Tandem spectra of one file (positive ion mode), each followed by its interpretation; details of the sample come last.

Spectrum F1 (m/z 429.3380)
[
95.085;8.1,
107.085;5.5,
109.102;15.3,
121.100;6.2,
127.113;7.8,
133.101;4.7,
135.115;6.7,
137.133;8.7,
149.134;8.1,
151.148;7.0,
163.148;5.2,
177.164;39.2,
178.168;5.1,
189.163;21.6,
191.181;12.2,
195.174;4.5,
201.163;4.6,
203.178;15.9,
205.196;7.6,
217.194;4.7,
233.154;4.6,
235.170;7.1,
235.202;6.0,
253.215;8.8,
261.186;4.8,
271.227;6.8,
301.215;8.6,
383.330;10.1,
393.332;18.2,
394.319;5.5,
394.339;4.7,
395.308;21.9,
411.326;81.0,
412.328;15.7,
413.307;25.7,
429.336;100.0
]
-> The ion is C28H45O3+. (p = 1.00). Elutes at 606 s.
Peak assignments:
- 429.336 precursor
- 413.307 C27H41O3+ (CH4 lost)
- 411.326 C28H43O2+ (H2O lost)
- 383.330 C27H43O+ (CH2O2 lost)
- 301.215 C20H29O2+ (C8H16O lost)
- 271.227 C16H31O3+ (C12H14 lost)
- 261.186 C17H25O2+ (C11H20O lost)
- 253.215 C16H29O2+ (C12H16O lost)
- 235.170 C15H23O2+ (C13H22O lost)
- 233.154 C15H21O2+ (C13H24O lost)
- 217.194 C16H25+
- 205.196 C15H25+
- 201.163 C15H21+
- 195.174 C13H23O+
- 177.164 C13H21+
- 151.148 C11H19+
- 137.133 C10H17+
- 127.113 C8H15O+
- 109.102 C8H13+
- 107.085 C8H11+
- 95.085 C7H11+

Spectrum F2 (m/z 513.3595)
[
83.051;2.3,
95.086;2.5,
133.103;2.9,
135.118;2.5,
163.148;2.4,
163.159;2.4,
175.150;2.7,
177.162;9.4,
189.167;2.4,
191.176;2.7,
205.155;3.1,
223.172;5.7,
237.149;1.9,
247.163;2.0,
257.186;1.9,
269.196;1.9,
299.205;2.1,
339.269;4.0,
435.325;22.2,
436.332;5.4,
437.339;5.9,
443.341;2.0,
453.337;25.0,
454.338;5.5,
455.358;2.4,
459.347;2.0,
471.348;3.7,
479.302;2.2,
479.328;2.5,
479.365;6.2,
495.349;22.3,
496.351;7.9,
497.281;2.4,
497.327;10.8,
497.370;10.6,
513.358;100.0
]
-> The ion is C32H49O5+. (p = 0.99). Elutes at 610 s.
Peak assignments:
- 513.358 precursor
- 497.327 C31H45O5+ (CH4 lost)
- 495.349 C32H47O4+ (H2O lost)
- 471.348 C30H47O4+ (C2H2O lost)
- 459.347 C29H47O4+ (C3H2O lost)
- 453.337 C30H45O3+ (C2H4O2 lost)
- 437.339 C30H45O2+ (C2H4O3 lost)
- 436.332 C30H44O2+•
- 435.325 C30H43O2+ (C2H6O3 lost)
- 339.269 C24H35O+ (C8H14O4 lost)
- 237.149 C14H21O3+
- 95.086 C7H11+

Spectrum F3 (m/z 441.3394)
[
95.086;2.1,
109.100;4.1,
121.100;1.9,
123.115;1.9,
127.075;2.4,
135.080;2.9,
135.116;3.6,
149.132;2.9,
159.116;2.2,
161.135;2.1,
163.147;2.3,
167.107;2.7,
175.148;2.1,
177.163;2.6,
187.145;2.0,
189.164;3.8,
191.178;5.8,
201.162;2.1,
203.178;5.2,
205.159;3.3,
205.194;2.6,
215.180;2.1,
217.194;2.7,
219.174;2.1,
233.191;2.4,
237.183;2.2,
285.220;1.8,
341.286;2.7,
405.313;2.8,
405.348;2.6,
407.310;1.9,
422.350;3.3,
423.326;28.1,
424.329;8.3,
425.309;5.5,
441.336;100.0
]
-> Best ion formula, uncertain: C29H45O3+. (p = 0.88). Elutes at 610 s.
Peak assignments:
- 441.336 precursor
- 423.326 C29H43O2+ (H2O lost)
- 405.313 C29H41O+ (2 H2O lost)
- 285.220 C20H29O+ (C9H16O2 lost)
- 233.191 C16H25O+
- 219.174 C15H23O+
- 217.194 C16H25+
- 215.180 C16H23+
- 205.159 C14H21O+
- 177.163 C13H21+
- 167.107 C10H15O2+
- 159.116 C12H15+
- 135.080 C9H11O+
- 127.075 C7H11O2+
- 95.086 C7H11+

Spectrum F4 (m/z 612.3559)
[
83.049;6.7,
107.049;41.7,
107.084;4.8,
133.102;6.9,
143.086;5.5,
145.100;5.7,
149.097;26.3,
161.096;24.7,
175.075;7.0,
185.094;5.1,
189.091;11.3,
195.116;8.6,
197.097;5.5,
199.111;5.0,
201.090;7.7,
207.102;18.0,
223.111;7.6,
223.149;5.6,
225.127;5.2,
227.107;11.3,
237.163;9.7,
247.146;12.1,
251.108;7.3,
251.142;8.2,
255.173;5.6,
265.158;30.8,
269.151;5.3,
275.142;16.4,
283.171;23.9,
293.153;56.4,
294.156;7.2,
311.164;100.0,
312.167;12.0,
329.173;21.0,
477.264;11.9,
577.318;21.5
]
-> Ion C35H50NO8+, likely [M+NH4]+ of C35H46O8; structure open. Likely class: Prenol lipids. (p = 0.98). Elutes at 612 s.
Peak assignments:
- 577.318 C35H45O7+ (H2O + NH3 lost)
- 477.264 C30H37O5+ (C5H13NO3 lost)
- 329.173 C20H25O4+
- 311.164 C20H23O3+
- 293.153 C20H21O2+
- 283.171 C19H23O2+
- 275.142 C20H19O+
- 265.158 C19H21O+
- 255.173 C18H23O+
- 251.142 C18H19O+
- 251.108 C17H15O2+
- 237.163 C18H21+
- 227.107 C15H15O2+
- 225.127 C16H17O+
- 223.149 C17H19+
- 223.111 C16H15O+
- 207.102 C12H15O3+
- 201.090 C13H13O2+
- 199.111 C14H15O+
- 189.091 C12H13O2+
- 175.075 C11H11O2+
- 161.096 C11H13O+
- 149.097 C10H13O+
- 145.100 C11H13+
- 143.086 C11H11+
- 107.049 C7H7O+
- 83.049 C5H7O+

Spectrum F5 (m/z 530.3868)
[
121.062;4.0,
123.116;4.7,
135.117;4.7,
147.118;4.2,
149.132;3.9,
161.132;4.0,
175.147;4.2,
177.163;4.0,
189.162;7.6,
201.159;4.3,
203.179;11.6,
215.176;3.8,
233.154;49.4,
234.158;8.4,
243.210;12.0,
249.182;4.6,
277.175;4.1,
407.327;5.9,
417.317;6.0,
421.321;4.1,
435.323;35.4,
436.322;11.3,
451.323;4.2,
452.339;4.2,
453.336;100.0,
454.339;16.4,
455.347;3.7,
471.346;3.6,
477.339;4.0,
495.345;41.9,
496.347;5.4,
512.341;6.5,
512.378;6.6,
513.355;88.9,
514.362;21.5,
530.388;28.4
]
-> The ion is C32H52NO5+. (p = 0.98). Elutes at 620 s.
Peak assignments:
- 530.388 precursor
- 513.355 C32H49O5+ (NH3 lost)
- 495.345 C32H47O4+ (H2O + NH3 lost)
- 453.336 C30H45O3+ (C2H7NO2 lost)
- 452.339 C26H46NO5+ (C6H6 lost)
- 451.323 C30H43O3+ (C2H9NO2 lost)
- 436.322 C29H42NO2+ (C3H10O3 lost)
- 435.323 C30H43O2+ (C2H9NO3 lost)
- 417.317 C30H41O+ (C2H11NO4 lost)
- 243.210 C18H27+
- 233.154 C15H21O2+
- 177.163 C13H21+

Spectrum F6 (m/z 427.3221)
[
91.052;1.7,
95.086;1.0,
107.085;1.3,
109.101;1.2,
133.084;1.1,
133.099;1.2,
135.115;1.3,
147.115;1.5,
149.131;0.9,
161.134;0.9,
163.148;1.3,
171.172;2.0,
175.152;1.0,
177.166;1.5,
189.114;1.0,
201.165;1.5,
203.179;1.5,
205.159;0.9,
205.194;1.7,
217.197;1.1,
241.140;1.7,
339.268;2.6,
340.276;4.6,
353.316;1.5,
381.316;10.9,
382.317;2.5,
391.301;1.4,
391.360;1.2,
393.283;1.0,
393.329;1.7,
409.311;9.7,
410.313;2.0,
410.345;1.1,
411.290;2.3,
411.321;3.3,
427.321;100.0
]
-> The ion is C28H43O3+. (p = 0.94). Elutes at 623 s.
Peak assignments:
- 427.321 precursor
- 411.290 C27H39O3+ (CH4 lost)
- 409.311 C28H41O2+ (H2O lost)
- 391.301 C28H39O+ (2 H2O lost)
- 381.316 C27H41O+ (CH2O2 lost)
- 340.276 C24H36O+•
- 339.268 C24H35O+ (C4H8O2 lost)
- 205.194 C15H25+
- 205.159 C14H21O+
- 201.165 C15H21+
- 109.101 C8H13+
- 107.085 C8H11+
- 95.086 C7H11+

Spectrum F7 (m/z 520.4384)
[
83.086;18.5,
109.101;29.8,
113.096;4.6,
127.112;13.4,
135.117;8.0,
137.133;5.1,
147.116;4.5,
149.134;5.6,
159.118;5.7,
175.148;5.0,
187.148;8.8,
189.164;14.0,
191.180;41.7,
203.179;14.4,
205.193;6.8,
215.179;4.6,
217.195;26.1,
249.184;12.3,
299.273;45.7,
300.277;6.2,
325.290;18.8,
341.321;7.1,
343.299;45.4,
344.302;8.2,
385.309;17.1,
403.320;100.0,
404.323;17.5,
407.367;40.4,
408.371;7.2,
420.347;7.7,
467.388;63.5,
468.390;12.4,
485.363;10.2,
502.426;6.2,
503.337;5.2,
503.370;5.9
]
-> Ion C32H58NO4+, likely [M+NH4]+ of C32H54O4; structure open. (p = 0.98). Elutes at 628 s.
Peak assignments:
- 502.426 C32H56NO3+ (H2O lost)
- 467.388 C32H51O2+ (2 H2O + NH3 lost)
- 420.347 C26H46NO3+ (C6H12O lost)
- 407.367 C30H47+ (C2H11NO4 lost)
- 403.320 C26H43O3+ (C6H15NO lost)
- 343.299 C24H39O+ (C8H19NO3 lost)
- 341.321 C25H41+ (C7H17NO4 lost)
- 299.273 C22H35+
- 249.184 C16H25O2+
- 217.195 C16H25+
- 215.179 C16H23+
- 187.148 C14H19+
- 147.116 C11H15+
- 137.133 C10H17+
- 127.112 C8H15O+
- 113.096 C7H13O+
- 109.101 C8H13+
- 83.086 C6H11+

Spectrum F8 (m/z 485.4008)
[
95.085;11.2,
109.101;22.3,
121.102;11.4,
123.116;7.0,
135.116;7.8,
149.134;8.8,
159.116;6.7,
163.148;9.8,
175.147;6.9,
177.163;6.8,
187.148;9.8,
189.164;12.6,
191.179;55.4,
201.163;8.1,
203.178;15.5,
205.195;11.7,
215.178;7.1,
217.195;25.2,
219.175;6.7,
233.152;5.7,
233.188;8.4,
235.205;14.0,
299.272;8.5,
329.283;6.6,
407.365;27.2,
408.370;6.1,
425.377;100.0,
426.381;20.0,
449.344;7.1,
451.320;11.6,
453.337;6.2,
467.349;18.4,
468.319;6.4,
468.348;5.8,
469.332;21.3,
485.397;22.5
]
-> Ion C32H53O3+, likely [M+H]+ of C32H52O3; structure open. Likely class: Prenol lipids. (p = 0.97). Elutes at 629 s.
Peak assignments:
- 485.397 precursor
- 425.377 C30H49O+ (C2H4O2 lost)
- 407.365 C30H47+ (C2H6O3 lost)
- 329.283 C23H37O+ (C9H16O2 lost)
- 299.272 C22H35+ (C10H18O3 lost)
- 235.205 C16H27O+
- 219.175 C15H23O+
- 217.195 C16H25+
- 215.178 C16H23+
- 205.195 C15H25+
- 201.163 C15H21+
- 187.148 C14H19+
- 177.163 C13H21+
- 159.116 C12H15+
- 109.101 C8H13+
- 95.085 C7H11+

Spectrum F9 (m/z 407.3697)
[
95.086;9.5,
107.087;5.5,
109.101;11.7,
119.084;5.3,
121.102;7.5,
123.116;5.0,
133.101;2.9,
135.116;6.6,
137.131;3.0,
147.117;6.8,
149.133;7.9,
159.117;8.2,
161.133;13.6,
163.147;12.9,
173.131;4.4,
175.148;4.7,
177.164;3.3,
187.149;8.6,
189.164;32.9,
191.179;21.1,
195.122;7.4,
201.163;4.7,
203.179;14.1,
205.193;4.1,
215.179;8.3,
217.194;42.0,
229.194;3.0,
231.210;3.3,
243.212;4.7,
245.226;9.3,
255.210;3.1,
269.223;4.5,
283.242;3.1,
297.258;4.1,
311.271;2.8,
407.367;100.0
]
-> The ion is C30H47+. (p = 0.96). Elutes at 630 s.
Peak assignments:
- 407.367 precursor
- 311.271 C23H35+ (C7H12 lost)
- 297.258 C22H33+ (C8H14 lost)
- 283.242 C21H31+ (C9H16 lost)
- 255.210 C19H27+ (C11H20 lost)
- 245.226 C18H29+ (C12H18 lost)
- 243.212 C18H27+ (C12H20 lost)
- 231.210 C17H27+ (C13H20 lost)
- 229.194 C17H25+ (C13H22 lost)
- 217.194 C16H25+ (C14H22 lost)
- 215.179 C16H23+ (C14H24 lost)
- 201.163 C15H21+
- 187.149 C14H19+
- 177.164 C13H21+
- 173.131 C13H17+
- 159.117 C12H15+
- 147.117 C11H15+
- 109.101 C8H13+
- 95.086 C7H11+
Structure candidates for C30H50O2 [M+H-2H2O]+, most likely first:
- Betulin, C=C(C)C1CCC2(CO)CCC3(C)C(CCC4C5(C)CCC(O)C(C)(C)C5CCC43C)C12 (13%)
- not listed (87%)

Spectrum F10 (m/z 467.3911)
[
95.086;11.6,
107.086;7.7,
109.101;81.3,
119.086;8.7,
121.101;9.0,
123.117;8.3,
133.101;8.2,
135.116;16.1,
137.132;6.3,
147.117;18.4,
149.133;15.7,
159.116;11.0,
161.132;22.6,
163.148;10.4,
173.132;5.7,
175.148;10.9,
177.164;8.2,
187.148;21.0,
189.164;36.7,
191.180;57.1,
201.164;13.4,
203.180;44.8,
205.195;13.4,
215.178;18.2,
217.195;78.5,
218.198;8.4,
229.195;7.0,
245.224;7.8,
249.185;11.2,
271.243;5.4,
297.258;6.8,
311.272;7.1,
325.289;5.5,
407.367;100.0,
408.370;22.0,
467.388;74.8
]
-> The ion is C32H51O2+. (p = 1.00) Possibly an in-source product of F7. Elutes at 630 s.
Peak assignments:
- 467.388 precursor
- 407.367 C30H47+ (C2H4O2 lost)
- 325.289 C24H37+ (C8H14O2 lost)
- 311.272 C23H35+ (C9H16O2 lost)
- 297.258 C22H33+ (C10H18O2 lost)
- 271.243 C20H31+ (C12H20O2 lost)
- 249.185 C16H25O2+
- 229.195 C17H25+
- 217.195 C16H25+
- 215.178 C16H23+
- 205.195 C15H25+
- 201.164 C15H21+
- 187.148 C14H19+
- 177.164 C13H21+
- 173.132 C13H17+
- 159.116 C12H15+
- 147.117 C11H15+
- 137.132 C10H17+
- 119.086 C9H11+
- 109.101 C8H13+
- 107.086 C8H11+
- 95.086 C7H11+

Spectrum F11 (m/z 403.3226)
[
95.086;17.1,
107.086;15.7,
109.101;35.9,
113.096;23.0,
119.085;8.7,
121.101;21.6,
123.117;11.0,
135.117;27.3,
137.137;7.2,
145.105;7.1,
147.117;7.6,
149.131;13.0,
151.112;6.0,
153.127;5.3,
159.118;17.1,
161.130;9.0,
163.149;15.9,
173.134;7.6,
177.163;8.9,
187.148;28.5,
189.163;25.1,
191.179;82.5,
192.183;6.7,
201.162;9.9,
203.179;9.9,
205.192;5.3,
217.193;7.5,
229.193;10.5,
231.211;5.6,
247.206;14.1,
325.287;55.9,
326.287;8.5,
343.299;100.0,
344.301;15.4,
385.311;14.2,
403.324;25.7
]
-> The ion is C26H43O3+. (p = 1.00). Elutes at 630 s.
Peak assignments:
- 403.324 precursor
- 385.311 C26H41O2+ (H2O lost)
- 343.299 C24H39O+ (C2H4O2 lost)
- 325.287 C24H37+ (C2H6O3 lost)
- 247.206 C17H27O+ (C9H16O2 lost)
- 231.211 C17H27+ (C9H16O3 lost)
- 187.148 C14H19+
- 153.127 C10H17O+
- 151.112 C10H15O+
- 147.117 C11H15+
- 119.085 C9H11+
- 113.096 C7H13O+
- 109.101 C8H13+
- 107.086 C8H11+
- 95.086 C7H11+

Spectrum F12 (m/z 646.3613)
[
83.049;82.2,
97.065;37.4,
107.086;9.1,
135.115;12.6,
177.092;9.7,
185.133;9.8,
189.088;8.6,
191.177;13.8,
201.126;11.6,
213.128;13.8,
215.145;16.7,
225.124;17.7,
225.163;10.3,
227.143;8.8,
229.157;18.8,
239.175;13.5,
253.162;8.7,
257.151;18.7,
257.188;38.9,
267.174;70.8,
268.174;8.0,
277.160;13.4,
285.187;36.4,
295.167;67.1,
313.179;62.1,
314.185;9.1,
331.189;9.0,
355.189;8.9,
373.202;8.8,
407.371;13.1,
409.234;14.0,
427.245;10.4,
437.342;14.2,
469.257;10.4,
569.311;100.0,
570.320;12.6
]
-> Ion C35H52NO10+, likely [M+NH4]+ of C35H48O10; structure open. Likely class: Prenol lipids. (p = 0.93). Elutes at 635 s.
Peak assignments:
- 570.320 C33H46O8+•
- 569.311 C33H45O8+ (C2H7NO2 lost)
- 469.257 C28H37O6+ (C7H15NO4 lost)
- 437.342 C30H45O2+
- 427.245 C26H35O5+
- 373.202 C22H29O5+
- 355.189 C22H27O4+
- 331.189 C20H27O4+
- 313.179 C20H25O3+
- 277.160 C20H21O+
- 267.174 C19H23O+
- 257.188 C18H25O+
- 227.143 C16H19O+
- 225.163 C17H21+
- 213.128 C15H17O+
- 185.133 C14H17+
- 107.086 C8H11+
- 97.065 C6H9O+
- 83.049 C5H7O+

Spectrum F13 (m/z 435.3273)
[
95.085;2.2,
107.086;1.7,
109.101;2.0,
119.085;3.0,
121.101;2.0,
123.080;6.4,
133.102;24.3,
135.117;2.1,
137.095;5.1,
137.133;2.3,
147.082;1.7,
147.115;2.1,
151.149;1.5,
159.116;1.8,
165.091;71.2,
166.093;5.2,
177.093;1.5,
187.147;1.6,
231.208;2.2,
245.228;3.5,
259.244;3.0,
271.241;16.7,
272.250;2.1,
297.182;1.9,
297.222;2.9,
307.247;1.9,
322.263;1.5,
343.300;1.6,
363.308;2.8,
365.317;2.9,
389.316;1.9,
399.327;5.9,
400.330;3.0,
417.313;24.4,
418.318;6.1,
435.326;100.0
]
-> The ion is C30H43O2+. May be an in-source fragment. (p = 0.92). Elutes at 635 s.
Peak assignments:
- 435.326 precursor
- 417.313 C30H41O+ (H2O lost)
- 297.222 C21H29O+ (C9H14O lost)
- 271.241 C20H31+ (C10H12O2 lost)
- 165.091 C10H13O2+
- 137.095 C9H13O+
- 123.080 C8H11O+
- 119.085 C9H11+

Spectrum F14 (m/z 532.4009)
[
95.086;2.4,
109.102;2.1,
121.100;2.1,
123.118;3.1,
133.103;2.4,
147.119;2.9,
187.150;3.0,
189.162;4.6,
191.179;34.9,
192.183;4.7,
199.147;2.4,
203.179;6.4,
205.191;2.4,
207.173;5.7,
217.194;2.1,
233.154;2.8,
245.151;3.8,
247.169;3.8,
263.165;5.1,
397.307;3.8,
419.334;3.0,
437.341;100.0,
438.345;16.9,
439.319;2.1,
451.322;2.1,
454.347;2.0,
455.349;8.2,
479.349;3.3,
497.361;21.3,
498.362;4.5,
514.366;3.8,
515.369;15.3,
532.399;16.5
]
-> Ion C32H54NO5+, likely [M+NH4]+ of C32H50O5; structure open. Likely class: Prenol lipids. (p = 0.94). Elutes at 636 s.
Peak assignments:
- 532.399 precursor
- 497.361 C32H49O4+ (H2O + NH3 lost)
- 455.349 C30H47O3+ (C2H7NO2 lost)
- 437.341 C30H45O2+ (C2H9NO3 lost)
- 263.165 C16H23O3+
- 207.173 C14H23O+

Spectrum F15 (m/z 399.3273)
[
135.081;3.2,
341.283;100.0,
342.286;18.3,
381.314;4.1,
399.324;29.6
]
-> The ion is C27H43O2+. Likely class: Steroids and steroid derivatives. (p = 0.97). Elutes at 640 s.
Peak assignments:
- 399.324 precursor
- 381.314 C27H41O+ (H2O lost)
- 341.283 C24H37O+ (C3H6O lost)
Structure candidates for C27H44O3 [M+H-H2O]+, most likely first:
- Paricalcitol, CC(C=CC(C)C(C)(C)O)C1CCC2C(=CC=C3CC(O)CC(O)C3)CCCC21C (17%)
- Secalciferol, C=C1CCC(O)CC1=CC=C1CCCC2(C)C1CCC2C(C)CCC(O)C(C)(C)O (11%)
- Calcitriol, C=C1C(=CC=C2CCCC3(C)C2CCC3C(C)CCCC(C)(C)O)CC(O)CC1O (8%)
- not listed (64%)

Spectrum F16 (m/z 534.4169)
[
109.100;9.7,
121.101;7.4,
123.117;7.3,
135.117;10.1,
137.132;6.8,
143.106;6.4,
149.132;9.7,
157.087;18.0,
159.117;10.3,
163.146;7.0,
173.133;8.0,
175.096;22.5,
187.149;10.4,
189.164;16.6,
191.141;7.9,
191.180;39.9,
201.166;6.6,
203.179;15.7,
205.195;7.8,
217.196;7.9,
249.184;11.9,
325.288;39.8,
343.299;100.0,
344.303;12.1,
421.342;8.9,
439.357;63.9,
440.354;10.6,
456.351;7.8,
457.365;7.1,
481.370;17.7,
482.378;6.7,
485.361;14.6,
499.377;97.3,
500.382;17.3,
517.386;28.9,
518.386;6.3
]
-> Best ion formula, uncertain: C32H56NO5+. (p = 0.88). Elutes at 643 s.
Peak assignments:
- 518.386 C31H52NO5+ (CH4 lost)
- 517.386 C32H53O5+ (NH3 lost)
- 499.377 C32H51O4+ (H2O + NH3 lost)
- 485.361 C31H49O4+ (CH7NO lost)
- 481.370 C32H49O3+ (2 H2O + NH3 lost)
- 440.354 C29H46NO2+ (C3H10O3 lost)
- 439.357 C30H47O2+ (C2H9NO3 lost)
- 343.299 C24H39O+ (C8H17NO4 lost)
- 325.288 C24H37+
- 249.184 C16H25O2+
- 205.195 C15H25+
- 175.096 C8H15O4+
- 173.133 C13H17+
- 159.117 C12H15+
- 143.106 C8H15O2+
- 137.132 C10H17+
- 109.100 C8H13+

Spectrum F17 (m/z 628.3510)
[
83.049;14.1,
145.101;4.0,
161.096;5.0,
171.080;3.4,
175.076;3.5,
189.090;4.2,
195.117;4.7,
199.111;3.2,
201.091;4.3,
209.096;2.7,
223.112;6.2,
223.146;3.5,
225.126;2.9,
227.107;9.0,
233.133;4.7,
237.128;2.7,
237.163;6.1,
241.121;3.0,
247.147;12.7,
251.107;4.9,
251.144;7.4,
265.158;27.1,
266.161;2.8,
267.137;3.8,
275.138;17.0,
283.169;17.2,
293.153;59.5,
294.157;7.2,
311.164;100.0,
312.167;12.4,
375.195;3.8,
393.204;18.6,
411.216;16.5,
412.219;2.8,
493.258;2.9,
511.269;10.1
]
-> Ion C35H50NO9+, likely [M+NH4]+ of C35H46O9; structure open. Likely class: Prenol lipids. (p = 0.95). Elutes at 645 s.
Peak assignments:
- 511.269 C30H39O7+ (C5H11NO2 lost)
- 411.216 C25H31O5+
- 393.204 C25H29O4+
- 311.164 C20H23O3+
- 293.153 C20H21O2+
- 283.169 C19H23O2+
- 265.158 C19H21O+
- 251.144 C18H19O+
- 251.107 C17H15O2+
- 247.147 C19H19+
- 237.163 C18H21+
- 233.133 C18H17+
- 227.107 C15H15O2+
- 223.112 C16H15O+
- 201.091 C13H13O2+
- 195.117 C15H15+
- 189.090 C12H13O2+
- 161.096 C11H13O+
- 83.049 C5H7O+

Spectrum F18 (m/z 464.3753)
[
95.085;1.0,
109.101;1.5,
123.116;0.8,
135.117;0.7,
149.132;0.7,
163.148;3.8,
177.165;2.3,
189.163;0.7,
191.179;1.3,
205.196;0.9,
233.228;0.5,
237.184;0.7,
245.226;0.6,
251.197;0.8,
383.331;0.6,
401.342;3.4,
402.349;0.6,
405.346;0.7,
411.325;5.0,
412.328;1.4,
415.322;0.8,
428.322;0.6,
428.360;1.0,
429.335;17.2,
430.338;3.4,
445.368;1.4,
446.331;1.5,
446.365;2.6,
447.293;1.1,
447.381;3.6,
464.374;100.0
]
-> The ion is C28H50NO4+. (p = 0.99). Elutes at 646 s.
Peak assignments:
- 464.374 precursor
- 446.365 C28H48NO3+ (H2O lost)
- 429.335 C28H45O3+ (H2O + NH3 lost)
- 415.322 C27H43O3+ (CH7NO lost)
- 411.325 C28H43O2+ (2 H2O + NH3 lost)
- 401.342 C27H45O2+ (CH5NO2 lost)
- 205.196 C15H25+
- 109.101 C8H13+
- 95.085 C7H11+

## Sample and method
Source given for the study: eudicotyledons
Mass spectrometer: Maxis II q-TOF
Preparation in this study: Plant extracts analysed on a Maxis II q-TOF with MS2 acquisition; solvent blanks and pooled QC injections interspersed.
Title: Various plant parts
